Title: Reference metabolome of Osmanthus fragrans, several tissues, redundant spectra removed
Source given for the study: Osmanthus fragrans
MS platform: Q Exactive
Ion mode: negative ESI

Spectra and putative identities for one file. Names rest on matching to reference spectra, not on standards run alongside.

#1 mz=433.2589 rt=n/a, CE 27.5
m/z 145.0293 1000 C9H5O2-, 433.2588 417 precursor, 119.0501 271 C8H7O-, 163.0398 181 C9H7O3-, 117.0345 167 C8H5O-, 287.2224 86, 146.0328 39, 59.0138 30, 269.2113 20, 96.9598 17, 121.0295 13, 415.2482 10
Annotation: Ion C25H37O6-, likely [M-H]- of C25H38O6; structure open.
Ranked candidates for C25H38O6 [M-H]-: O=C(O)CCCCCCCC(O)CCCCCCCOC(=O)C=Cc1ccc(O)cc1 (in silico), p=0.04; O=C(O)CCCCCCCCC(O)CCCCCCOC(=O)C=Cc1ccc(O)cc1 (in silico), p=0.04; O=C(O)CCCCCCCCC(CCCCCCO)OC(=O)C=Cc1ccc(O)cc1 (in silico), p=0.03; other, p=0.89

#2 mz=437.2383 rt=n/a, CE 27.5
m/z 437.2384 1000 precursor, 59.0137 546 C2H3O2-, 101.0244 119 C4H5O3-, 71.0137 95 C3H3O2-, 85.0294 83 C4H5O2-, 377.2172 68, 73.0294 48 C3H5O2-, 113.0244 47 C5H5O3-, 83.0137 31 C4H3O2-, 419.2269 31, 99.0087 21 C4H3O3-, 215.1646 21, 111.0085 19, 161.0452 17 C6H9O5-, 55.0187 13, 159.0294 13 C6H7O5-, 378.2207 9, 89.0242 8 C3H5O3-, 95.0137 8, 53.9145 7, 57.0343 7, 219.2032 7, 237.1120 6
Annotation: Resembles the [M+CH3COO]- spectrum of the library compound (CC(O)C=CC1C(C)C(OC2OC(CO)C(O)C(O)C2O)C(O)CC1(C)C, m/z 449.2392); the precursor differs by -C. Formula C18H34O8, [M+CH3COO]-. The formula is firmer than the structure.

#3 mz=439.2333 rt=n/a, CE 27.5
m/z 59.0137 1000 C2H3O2-, 61.9882 89, 71.0138 52 C3H3O2-, 101.0244 36, 113.0242 25, 85.0294 23, 89.0244 20, 73.0294 15, 161.0456 15, 145.0295 10, 163.0394 10, 179.0341 10
Annotation: Ion C23H35O8-, likely [M-H]- of C23H36O8; structure open. Likely class: Prenol lipids.

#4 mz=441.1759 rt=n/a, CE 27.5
m/z 59.0137 1000 C2H3O2-, 441.1760 965 precursor, 71.0137 622 C3H3O2-, 89.0243 549 C3H5O3-, 101.0243 348 C4H5O3-, 119.0348 292 C4H7O4-, 330.1310 249, 113.0244 230 C5H5O3-, 331.1390 187, 133.0658 159 C9H9O-, 85.0294 139 C4H5O2-, 139.0762 137 C8H11O2-, 109.0291 78 C6H5O2-, 161.0457 77 C6H9O5-, 95.0139 52 C5H3O2-, 205.1233 51 C13H17O2-, 217.1227 50, 72.9930 48 C2HO3-, 397.1880 47 C20H29O8-, 179.0548 46, 83.0138 44 C4H3O2-, 58.0058 37, 149.0606 36, 73.0292 35, 135.0453 33, 295.1034 30, 143.0347 28, 147.0452 28, 87.0086 27, 131.0347 26, 235.1335 26, 57.0344 25, 169.0869 24, 163.0399 22, 55.0187 19, 187.1129 18
Annotation: Ion C21H29O10-, likely [M-H]- of C21H30O10; structure open. Likely class: Prenol lipids.
Ranked candidates for C21H30O10 [M-H]-: CC(C=CC1(O)C(C)=CC(=O)CC1(C)COC1OC(CO)C(O)C(O)C1O)=CC(=O)O, p=0.47; CC(C=CC1(O)C(COC2OC(CO)C(O)C(O)C2O)=CC(=O)CC1(C)C)=CC(=O)O, p=0.11; other, p=0.42

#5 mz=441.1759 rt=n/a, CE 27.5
m/z 59.0137 1000 C2H3O2-, 249.1127 423, 61.9883 370, 101.0244 152 C4H5O3-, 96.9601 134, 71.0138 131 C3H3O2-, 205.1230 126 C13H17O2-, 113.0243 77 C5H5O3-, 73.0295 65 C3H5O2-, 187.1126 65 C13H15O-, 85.0294 58 C4H5O2-, 161.1336 57 C12H17-, 321.1336 47, 351.1437 47, 161.0454 46 C6H9O5-, 399.2392 37, 291.1236 35, 143.0350 30, 89.0243 29, 119.0349 28, 97.0296 27, 250.1168 26, 173.0457 25, 99.0452 22, 191.0559 19, 83.0139 18, 213.1498 16, 135.0455 15, 206.1270 13, 259.1342 13, 57.0345 12, 95.0141 12, 131.0348 12, 229.1241 12, 81.0346 11, 81.0711 11
Annotation: The ion is C21H29O10-.

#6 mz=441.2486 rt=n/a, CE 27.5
m/z 59.0137 1000 C2H3O2-, 61.9882 162, 71.0138 154 C3H3O2-, 73.0294 144 C3H5O2-, 293.2122 125 C18H29O3-, 101.0243 113 C4H5O3-, 113.0244 57 C5H5O3-, 241.1441 52, 83.0138 46 C4H3O2-, 173.0452 40 C7H9O5-, 89.0242 36, 333.2062 34, 85.0294 31, 165.1280 28, 87.0088 27, 127.0764 23, 277.1444 23, 161.0457 20, 213.1498 15, 253.1449 15, 116.0507 14, 294.2161 14, 147.0300 13, 161.0247 13, 179.0344 13, 69.0345 12, 93.0346 11, 119.0353 11, 131.0352 11, 259.1341 11, 351.2162 11, 72.9932 10, 315.1954 10
Annotation: The ion is C23H37O8-.

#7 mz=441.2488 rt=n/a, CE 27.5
m/z 59.0137 1000 C2H3O2-, 71.0137 48 C3H3O2-, 101.0244 29, 61.9882 24, 113.0245 24, 161.0454 23, 85.0294 22, 219.1753 20, 399.2370 19, 89.0242 17, 73.0293 16
Annotation: Ion C23H37O8-, likely [M-H]- of C23H38O8; structure open.

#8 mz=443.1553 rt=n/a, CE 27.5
m/z 149.0606 1000 C9H9O2-, 150.0640 40, 89.0244 29 C3H5O3-, 293.0877 23 C11H17O9-, 59.0137 22 C2H3O2-, 71.0138 19 C3H3O2-, 148.0531 17, 443.1546 17 precursor, 125.0241 11 C6H5O3-, 147.0449 10
Annotation: [M-H]- of Forsythenside L (C20H28O11); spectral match. C=CCc1ccc(OC2OC(COC3OCC(O)C(O)C3O)C(O)C(O)C2O)c(O)c1 A positional isomer or stereoisomer could give the same spectrum. (Phenol ethers)

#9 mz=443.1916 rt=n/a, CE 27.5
m/z 443.1916 1000 precursor, 59.0138 377 C2H3O2-, 71.0138 258 C3H3O2-, 101.0243 187 C4H5O3-, 89.0244 164 C3H5O3-, 85.0294 90 C4H5O2-, 113.0243 88 C5H5O3-, 119.0349 66 C4H7O4-, 73.0294 39 C3H5O2-, 83.0137 33 C4H3O2-, 95.0139 25 C5H3O2-, 55.0187 19 C3H3O-, 72.9929 19 C2HO3-, 58.0057 14, 87.0086 14, 189.1285 14, 57.0343 13, 267.0715 13, 88.9880 12, 99.0088 12, 161.0452 12, 70.9451 9, 111.0454 9, 193.0502 9, 191.0559 8, 219.1389 8, 237.1493 8, 70.9417 7, 83.0502 7, 143.0351 7, 173.0460 7, 60.0172 6, 123.0810 6, 134.0377 6, 97.0302 5, 171.1188 5
Annotation: Ion C21H31O10-, likely [M-H]- of C21H32O10; structure open. Likely class: Prenol lipids.
Ranked candidates for C21H32O10 [M-H]-: dihydrophaseic acid 4-O-glucoside, CC(C=CC1(O)C2(C)COC1(C)CC(OC1OC(CO)C(O)C(O)C1O)C2)=CC(=O)O, p=0.16; other, p=0.84

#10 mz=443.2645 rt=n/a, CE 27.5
m/z 59.0138 1000 C2H3O2-, 309.2069 121 C18H29O4-, 197.1183 47 C11H17O3-, 291.1959 42, 91.0399 32, 96.9600 31, 111.0817 17, 61.9885 11, 310.2118 11, 60.0171 10
Annotation: The ion is C23H39O8-.

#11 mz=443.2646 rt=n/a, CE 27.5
m/z 59.0137 1000 C2H3O2-, 309.2066 87, 291.1970 41 C18H27O3-, 197.1180 40 C11H17O3-, 91.0400 21, 60.0171 11, 111.0817 10
Annotation: The ion is C23H39O8-.

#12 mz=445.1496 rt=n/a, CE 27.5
m/z 145.0293 1000 C9H5O2-, 163.0398 304 C9H7O3-, 445.1496 303 precursor, 117.0345 288 C8H5O-, 119.0501 134 C8H7O-, 59.0137 59 C2H3O2-, 146.0329 40, 75.0086 20, 71.0138 19, 247.0972 15, 89.0242 11, 113.0248 11, 118.0381 11, 101.0244 10
Annotation: Ion C23H25O9-, likely [M-H]- of C23H26O9; structure open. Likely class: Cinnamic acids and derivatives.
Ranked candidates for C23H26O9 [M-H]-: Eutigoside a, O=C(C=Cc1ccc(O)cc1)OCC1OC(OCCc2ccc(O)cc2)C(O)C(O)C1O, p=0.08; Osmanthuside A, O=C(C=Cc1ccc(O)cc1)OC1C(CO)OC(OCCc2ccc(O)cc2)C(O)C1O, p=0.08; other, p=0.84
